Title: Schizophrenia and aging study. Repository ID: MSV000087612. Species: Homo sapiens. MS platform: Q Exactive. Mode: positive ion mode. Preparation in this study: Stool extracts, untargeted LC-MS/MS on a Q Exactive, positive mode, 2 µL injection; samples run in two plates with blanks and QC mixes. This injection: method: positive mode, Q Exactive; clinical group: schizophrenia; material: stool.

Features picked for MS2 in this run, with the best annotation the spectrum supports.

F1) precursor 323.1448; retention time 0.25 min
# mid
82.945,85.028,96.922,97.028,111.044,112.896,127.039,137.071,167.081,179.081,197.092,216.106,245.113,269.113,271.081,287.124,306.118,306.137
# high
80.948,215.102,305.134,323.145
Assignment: Ion formula C12H23N2O8+; adduct and structure open.
Assigned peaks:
- 85.028 C4H5O2+
- 97.028 C5H5O2+
- 111.044 C6H7O2+
- 127.039 C6H7O3+
- 137.071 C7H9N2O+
- 167.081 C8H11N2O2+
- 179.081 C9H11N2O2+
- 197.092 C9H13N2O3+
- 215.102 C9H15N2O4+
- 245.113 C10H17N2O5+
- 269.113 C12H17N2O5+
- 287.124 C12H19N2O6+
- 305.134 C12H21N2O7+
- 306.118 C12H20NO8+
- 323.145 C12H23N2O8+ precursor

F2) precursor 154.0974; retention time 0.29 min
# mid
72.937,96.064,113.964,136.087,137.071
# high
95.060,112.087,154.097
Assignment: Best structure, with high confidence: N-Acetylhistamine, CC(=O)NCCc1c[nH]cn1 (C7H11N3O, [M+H]+).
Possible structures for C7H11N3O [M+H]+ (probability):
- N-Acetylhistamine, CC(=O)NCCc1c[nH]cn1, p=0.90
- not listed, p=0.10
Assigned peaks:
- 95.060 C5H7N2+
- 112.087 C5H10N3+
- 136.087 C7H10N3+
- 137.071 C7H9N2O+
- 154.097 C7H12N3O+ precursor

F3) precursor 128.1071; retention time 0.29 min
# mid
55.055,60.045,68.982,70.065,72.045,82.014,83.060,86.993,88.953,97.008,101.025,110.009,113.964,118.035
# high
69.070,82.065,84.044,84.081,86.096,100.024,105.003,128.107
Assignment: Ion formula C7H14NO+; adduct and structure open.
Assigned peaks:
- 55.055 C4H7+
- 60.045 C2H6NO+
- 69.070 C5H9+
- 70.065 C4H8N+
- 72.045 C3H6NO+
- 82.065 C5H8N+
- 84.044 C4H6NO+
- 84.081 C5H10N+
- 86.096 C5H12N+
- 128.107 C7H14NO+ precursor

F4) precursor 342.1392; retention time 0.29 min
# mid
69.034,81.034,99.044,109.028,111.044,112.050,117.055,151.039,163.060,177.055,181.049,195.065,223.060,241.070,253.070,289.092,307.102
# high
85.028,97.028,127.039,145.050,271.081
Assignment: Ion C12H24NO10+, likely [M+NH4]+ of C12H20O10; structure open.
Assigned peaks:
- 69.034 C4H5O+
- 81.034 C5H5O+
- 85.028 C4H5O2+
- 97.028 C5H5O2+
- 99.044 C5H7O2+
- 109.028 C6H5O2+
- 111.044 C6H7O2+
- 117.055 C5H9O3+
- 127.039 C6H7O3+
- 145.050 C6H9O4+
- 151.039 C8H7O3+
- 163.060 C6H11O5+
- 177.055 C10H9O3+
- 181.049 C9H9O4+
- 195.065 C10H11O4+
- 223.060 C11H11O5+
- 241.070 C11H13O6+
- 253.070 C12H13O6+
- 271.081 C12H15O7+
- 289.092 C12H17O8+
- 307.102 C12H19O9+

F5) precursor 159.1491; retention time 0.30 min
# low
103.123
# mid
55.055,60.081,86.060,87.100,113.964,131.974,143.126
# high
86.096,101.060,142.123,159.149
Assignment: C8H18N2O, seen as [M+H]+. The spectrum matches C3:0 Cadaverine, CCC(=O)NCCCCCN (MSI level 2). Regioisomers cannot be ruled out by MS2.
Assigned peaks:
- 55.055 C4H7+
- 60.081 C3H10N+
- 86.060 C4H8NO+
- 86.096 C5H12N+
- 103.123 C5H15N2+
- 142.123 C8H16NO+
- 159.149 C8H19N2O+ precursor

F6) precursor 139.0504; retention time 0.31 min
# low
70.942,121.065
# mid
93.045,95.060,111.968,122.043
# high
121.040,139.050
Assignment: Ion C6H7N2O2+, likely [M+H]+ of C6H6N2O2; structure open.
Possible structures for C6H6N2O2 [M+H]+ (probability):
- Urocanic acid, O=C(O)C=Cc1cnc[nH]1, p=0.37
- 2-aminonicotinic acid, Nc1ncccc1C(=O)O, p=0.14
- not listed, p=0.49
Assigned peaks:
- 93.045 C5H5N2+
- 95.060 C5H7N2+
- 121.040 C6H5N2O+
- 139.050 C6H7N2O2+ precursor

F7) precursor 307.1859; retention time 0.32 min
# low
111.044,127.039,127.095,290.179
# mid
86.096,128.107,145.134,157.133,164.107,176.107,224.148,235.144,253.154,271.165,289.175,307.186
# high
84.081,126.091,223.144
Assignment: Ion C13H27N2O6+, likely [M+H]+ of C13H26N2O6; structure open.
Possible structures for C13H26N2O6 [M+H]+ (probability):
- CC(=O)NCCCCCNCC(=O)C(O)C(O)C(O)CO (in silico), p=0.18
- CC(=O)NCCCCCNCC1(O)OC(CO)C(O)C1O (in silico), p=0.03
- not listed, p=0.79
Assigned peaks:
- 84.081 C5H10N+
- 86.096 C5H12N+
- 111.044 C6H7O2+
- 126.091 C7H12NO+
- 127.039 C6H7O3+
- 128.107 C7H14NO+
- 145.134 C7H17N2O+
- 157.133 C8H17N2O+
- 164.107 C10H14NO+
- 176.107 C11H14NO+
- 223.144 C12H19N2O2+
- 235.144 C13H19N2O2+
- 253.154 C13H21N2O3+
- 271.165 C13H23N2O4+
- 289.175 C13H25N2O5+
- 307.186 C13H27N2O6+ precursor

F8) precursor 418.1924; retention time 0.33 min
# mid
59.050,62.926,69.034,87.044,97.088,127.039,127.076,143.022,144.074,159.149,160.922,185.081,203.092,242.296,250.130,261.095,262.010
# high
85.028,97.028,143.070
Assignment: Ion C15H32NO12+, likely [M+NH4]+ of C15H28O12; structure open.
Possible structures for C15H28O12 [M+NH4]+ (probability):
- CC(O)COC1C(O)C(CO)OC(OC2C(CO)OC(O)C(O)C2O)C1O, p=0.05
- CC(O)COCC1OC(OC2(CO)OC(CO)C(O)C2O)C(O)C(O)C1O, p=0.05
- CC(O)COC1C(OC2C(CO)OC(O)C(O)C2O)OC(CO)C(O)C1O, p=0.04
- not listed, p=0.86
Assigned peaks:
- 59.050 C3H7O+
- 69.034 C4H5O+
- 85.028 C4H5O2+
- 87.044 C4H7O2+
- 97.028 C5H5O2+
- 127.039 C6H7O3+
- 127.076 C7H11O2+
- 143.070 C7H11O3+
- 185.081 C9H13O4+
- 203.092 C9H15O5+

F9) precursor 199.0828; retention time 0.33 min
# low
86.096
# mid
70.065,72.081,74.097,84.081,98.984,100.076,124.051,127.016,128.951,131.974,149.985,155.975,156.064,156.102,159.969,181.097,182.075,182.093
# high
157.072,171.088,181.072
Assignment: Ion C7H11N4O3+, likely [M+H]+ of C7H10N4O3; structure open. Likely class: Organonitrogen compounds.
Possible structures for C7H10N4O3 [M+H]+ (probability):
- 5-Acetylamino-6-amino-3-methyluracil, CC(=O)Nc1c(N)[nH]c(=O)n(C)c1=O, p=0.30
- 6-amino-5[N-methylformylamino]-1-methyluracil, CC(=O)Nc1c(O)nc(=O)n(C)c1N, p=0.05
- Cn1c(=O)[nH]c(N)c(NCC=O)c1=O, p=0.05
- 6-Amino-5-formamido-1,3-dimethyluracil, Cn1c(N)c(NC=O)c(=O)n(C)c1=O, p=0.03
- not listed, p=0.57
Assigned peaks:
- 70.065 C4H8N+
- 72.081 C4H10N+
- 84.081 C5H10N+
- 100.076 C5H10NO+
- 124.051 C5H6N3O+
- 157.072 C5H9N4O2+
- 171.088 C6H11N4O2+
- 181.072 C7H9N4O2+

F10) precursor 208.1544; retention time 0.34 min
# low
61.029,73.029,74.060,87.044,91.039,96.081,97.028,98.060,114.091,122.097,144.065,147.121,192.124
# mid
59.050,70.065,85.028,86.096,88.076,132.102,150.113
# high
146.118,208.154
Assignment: Ion formula C9H22NO4+; adduct and structure open.
Assigned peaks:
- 59.050 C3H7O+
- 61.029 C2H5O2+
- 70.065 C4H8N+
- 73.029 C3H5O2+
- 74.060 C3H8NO+
- 85.028 C4H5O2+
- 86.096 C5H12N+
- 87.044 C4H7O2+
- 88.076 C4H10NO+
- 91.039 C3H7O3+
- 96.081 C6H10N+
- 97.028 C5H5O2+
- 98.060 C5H8NO+
- 114.091 C6H12NO+
- 122.097 C8H12N+
- 132.102 C6H14NO2+
- 146.118 C7H16NO2+
- 150.113 C6H16NO3+
- 208.154 C9H22NO4+ precursor

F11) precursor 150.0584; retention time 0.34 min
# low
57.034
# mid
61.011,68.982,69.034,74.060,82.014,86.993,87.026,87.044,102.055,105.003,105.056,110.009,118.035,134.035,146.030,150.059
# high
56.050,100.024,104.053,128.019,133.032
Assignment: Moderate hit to Methionine, CSCCC(N)C(=O)O; C5H11NO2S as [M+H]+. The formula is firmer than the structure. (Organic acids and derivatives > Carboxylic acids and derivatives).
Assigned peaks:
- 56.050 C3H6N+
- 61.011 C2H5S+
- 74.060 C3H8NO+
- 87.026 C4H7S+
- 102.055 C4H8NO2+
- 104.053 C4H10NS+
- 133.032 C5H9O2S+
- 150.059 C5H12NO2S+ precursor

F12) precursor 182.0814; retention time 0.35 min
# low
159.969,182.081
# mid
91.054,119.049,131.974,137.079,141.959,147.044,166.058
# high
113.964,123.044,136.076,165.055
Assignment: [M+H]+ of Tyrosine (C9H11NO3); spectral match. NC(Cc1ccc(O)cc1)C(=O)O.
Assigned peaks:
- 91.054 C7H7+
- 119.049 C8H7O+
- 123.044 C7H7O2+
- 136.076 C8H10NO+
- 147.044 C9H7O2+
- 165.055 C9H9O3+
- 182.081 C9H12NO3+ precursor

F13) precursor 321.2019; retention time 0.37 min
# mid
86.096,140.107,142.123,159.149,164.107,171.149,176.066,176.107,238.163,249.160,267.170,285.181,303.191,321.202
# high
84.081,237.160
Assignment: Ion C14H29N2O6+, likely [M+H]+ of C14H28N2O6; structure open.
Possible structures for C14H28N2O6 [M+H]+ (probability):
- CCC(=O)NCCCCCNCC(=O)C(O)C(O)C(O)CO (in silico), p=0.20
- not listed, p=0.80
Assigned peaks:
- 84.081 C5H10N+
- 86.096 C5H12N+
- 140.107 C8H14NO+
- 142.123 C8H16NO+
- 159.149 C8H19N2O+
- 164.107 C10H14NO+
- 171.149 C9H19N2O+
- 176.107 C11H14NO+
- 237.160 C13H21N2O2+
- 249.160 C14H21N2O2+
- 267.170 C14H23N2O3+
- 285.181 C14H25N2O4+
- 303.191 C14H27N2O5+
- 321.202 C14H29N2O6+ precursor

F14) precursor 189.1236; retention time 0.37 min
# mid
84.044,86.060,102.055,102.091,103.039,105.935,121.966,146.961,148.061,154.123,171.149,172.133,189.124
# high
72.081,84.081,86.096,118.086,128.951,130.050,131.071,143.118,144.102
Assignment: Ion C8H17N2O3+, likely [M+H]+ of C8H16N2O3; structure open.
Assigned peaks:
- 72.081 C4H10N+
- 84.044 C4H6NO+
- 84.081 C5H10N+
- 86.060 C4H8NO+
- 86.096 C5H12N+
- 102.055 C4H8NO2+
- 102.091 C5H12NO+
- 103.039 C4H7O3+
- 118.086 C5H12NO2+
- 130.050 C5H8NO3+
- 131.071 C6H11O3+
- 143.118 C7H15N2O+
- 144.102 C7H14NO2+
- 189.124 C8H17N2O3+ precursor

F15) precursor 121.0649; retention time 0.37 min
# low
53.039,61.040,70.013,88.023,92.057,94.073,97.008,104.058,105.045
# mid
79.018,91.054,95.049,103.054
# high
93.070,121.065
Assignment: Ion formula C8H9O+; adduct and structure open.
Assigned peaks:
- 53.039 C4H5+
- 79.018 C5H3O+
- 91.054 C7H7+
- 93.070 C7H9+
- 95.049 C6H7O+
- 103.054 C8H7+
- 121.065 C8H9O+ precursor

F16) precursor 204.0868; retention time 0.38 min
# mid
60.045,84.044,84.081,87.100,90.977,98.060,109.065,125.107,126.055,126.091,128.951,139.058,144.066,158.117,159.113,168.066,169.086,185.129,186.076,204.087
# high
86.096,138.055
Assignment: Ion formula C8H14NO5+; adduct and structure open.
Assigned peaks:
- 60.045 C2H6NO+
- 84.044 C4H6NO+
- 84.081 C5H10N+
- 86.096 C5H12N+
- 98.060 C5H8NO+
- 109.065 C7H9O+
- 126.055 C6H8NO2+
- 126.091 C7H12NO+
- 138.055 C7H8NO2+
- 144.066 C6H10NO3+
- 168.066 C8H10NO3+
- 186.076 C8H12NO4+
- 204.087 C8H14NO5+ precursor

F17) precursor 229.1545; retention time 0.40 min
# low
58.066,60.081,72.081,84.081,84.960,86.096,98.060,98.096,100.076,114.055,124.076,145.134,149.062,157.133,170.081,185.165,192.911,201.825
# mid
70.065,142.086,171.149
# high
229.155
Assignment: Ion formula C11H21N2O3+; adduct and structure open.
Possible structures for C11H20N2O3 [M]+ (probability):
- Tmap, CC(C(=O)N1CCCC1C(=O)[O-])[N+](C)(C)C, p=0.18
- not listed, p=0.82
Assigned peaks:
- 58.066 C3H8N+
- 60.081 C3H10N+
- 70.065 C4H8N+
- 72.081 C4H10N+
- 84.081 C5H10N+
- 86.096 C5H12N+
- 98.060 C5H8NO+
- 98.096 C6H12N+
- 100.076 C5H10NO+
- 114.055 C5H8NO2+
- 124.076 C7H10NO+
- 142.086 C7H12NO2+
- 145.134 C7H17N2O+
- 157.133 C8H17N2O+
- 170.081 C8H12NO3+
- 171.149 C9H19N2O+
- 185.165 C10H21N2O+
- 229.155 C11H21N2O3+ precursor

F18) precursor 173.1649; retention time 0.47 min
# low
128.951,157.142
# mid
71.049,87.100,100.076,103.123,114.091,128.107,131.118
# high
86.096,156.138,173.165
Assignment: Ion C9H21N2O+, likely [M+H]+ of C9H20N2O; structure open. Likely class: Carboximidic acids and derivatives.
Assigned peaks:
- 71.049 C4H7O+
- 86.096 C5H12N+
- 100.076 C5H10NO+
- 103.123 C5H15N2+
- 114.091 C6H12NO+
- 128.107 C7H14NO+
- 131.118 C6H15N2O+
- 156.138 C9H18NO+
- 173.165 C9H21N2O+ precursor

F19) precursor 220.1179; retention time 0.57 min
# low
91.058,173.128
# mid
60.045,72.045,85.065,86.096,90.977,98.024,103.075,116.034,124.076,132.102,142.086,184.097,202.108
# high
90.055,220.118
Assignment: [M+H]+ of pantothenic acid (C9H17NO5); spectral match. CC(C)(CO)C(O)C(=O)NCCC(=O)O No standard was run, so an isomer is possible.
Assigned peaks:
- 72.045 C3H6NO+
- 85.065 C5H9O+
- 86.096 C5H12N+
- 90.055 C3H8NO2+
- 98.024 C4H4NO2+
- 103.075 C5H11O2+
- 116.034 C4H6NO3+
- 124.076 C7H10NO+
- 142.086 C7H12NO2+
- 184.097 C9H14NO3+
- 202.108 C9H16NO4+
- 220.118 C9H18NO5+ precursor

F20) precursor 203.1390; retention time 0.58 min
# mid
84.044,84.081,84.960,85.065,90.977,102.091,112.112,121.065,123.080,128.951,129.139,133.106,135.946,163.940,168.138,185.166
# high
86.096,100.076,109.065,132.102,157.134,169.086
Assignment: Ion formula C9H19N2O3+; adduct and structure open. Likely class: Carboxylic acids and derivatives.
Possible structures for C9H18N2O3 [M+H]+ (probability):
- Ala-Ile, CCC(C)C(NC(=O)C(C)N)C(=O)O, p=0.21
- Ala-Leu, CC(C)CC(NC(=O)C(C)N)C(=O)O, p=0.14
- not listed, p=0.65
Assigned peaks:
- 84.044 C4H6NO+
- 84.081 C5H10N+
- 85.065 C5H9O+
- 86.096 C5H12N+
- 100.076 C5H10NO+
- 102.091 C5H12NO+
- 109.065 C7H9O+
- 112.112 C7H14N+
- 121.065 C8H9O+
- 123.080 C8H11O+
- 129.139 C7H17N2+
- 132.102 C6H14NO2+
- 157.134 C8H17N2O+

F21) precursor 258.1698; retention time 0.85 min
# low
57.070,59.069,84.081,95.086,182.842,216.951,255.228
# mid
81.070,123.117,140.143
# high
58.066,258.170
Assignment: Ion C13H24NO4+, likely [M+H]+ of C13H23NO4; structure open.
Possible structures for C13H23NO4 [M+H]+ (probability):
- 4-oxo-4-(2,2,6,6-tetramethylpiperidin-4-yl)oxybutanoic acid, CC1(C)CC(OC(=O)CCC(=O)O)CC(C)(C)N1, p=0.39
- COC(=O)CC(=O)OC1CC(C)(C)NC(C)(C)C1, p=0.07
- not listed, p=0.54
Assigned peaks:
- 57.070 C4H9+
- 58.066 C3H8N+
- 81.070 C6H9+
- 84.081 C5H10N+
- 95.086 C7H11+
- 123.117 C9H15+
- 140.143 C9H18N+
- 258.170 C13H24NO4+ precursor

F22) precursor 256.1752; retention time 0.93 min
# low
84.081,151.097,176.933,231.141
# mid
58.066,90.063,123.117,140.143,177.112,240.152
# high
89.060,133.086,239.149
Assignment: Ion formula C10H26NO6+; adduct and structure open.
Assigned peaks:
- 89.060 C4H9O2+
- 123.117 C9H15+
- 133.086 C6H13O3+
- 151.097 C6H15O4+
- 177.112 C8H17O4+
- 239.149 C10H23O6+

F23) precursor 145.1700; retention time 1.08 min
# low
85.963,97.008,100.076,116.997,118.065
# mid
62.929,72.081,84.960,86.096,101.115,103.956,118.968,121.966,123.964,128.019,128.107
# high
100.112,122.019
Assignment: Ion C8H21N2+, likely [M+H]+ of C8H20N2; structure open. Likely class: Organonitrogen compounds.
Assigned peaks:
- 72.081 C4H10N+
- 86.096 C5H12N+
- 100.112 C6H14N+

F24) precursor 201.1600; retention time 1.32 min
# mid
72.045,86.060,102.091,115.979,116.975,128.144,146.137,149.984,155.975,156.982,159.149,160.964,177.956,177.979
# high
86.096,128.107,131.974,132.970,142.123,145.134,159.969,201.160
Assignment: Ion C10H21N2O2+, likely [M+H]+ of C10H20N2O2; structure open. Likely class: Carboxylic acids and derivatives.
Possible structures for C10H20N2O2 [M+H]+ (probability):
- CCC(=O)NCCCCCNC(C)=O (in silico), p=0.15
- not listed, p=0.85
Assigned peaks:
- 72.045 C3H6NO+
- 86.060 C4H8NO+
- 86.096 C5H12N+
- 102.091 C5H12NO+
- 128.107 C7H14NO+
- 128.144 C8H18N+
- 142.123 C8H16NO+
- 145.134 C7H17N2O+
- 159.149 C8H19N2O+
- 201.160 C10H21N2O2+ precursor

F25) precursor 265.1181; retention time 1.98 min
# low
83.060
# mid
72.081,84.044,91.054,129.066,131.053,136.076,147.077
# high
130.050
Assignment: Neutral formula C13H16N2O4 ([M+H]+); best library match Phenylacetylglutamine, SMILES N=C(O)CCC(N=C(O)Cc1ccccc1)C(=O)O.
Assigned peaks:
- 83.060 C4H7N2+
- 84.044 C4H6NO+
- 91.054 C7H7+ benzyl/tropylium
- 129.066 C5H9N2O2+
- 130.050 C5H8NO3+
- 136.076 C8H10NO+
- 147.077 C5H11N2O3+
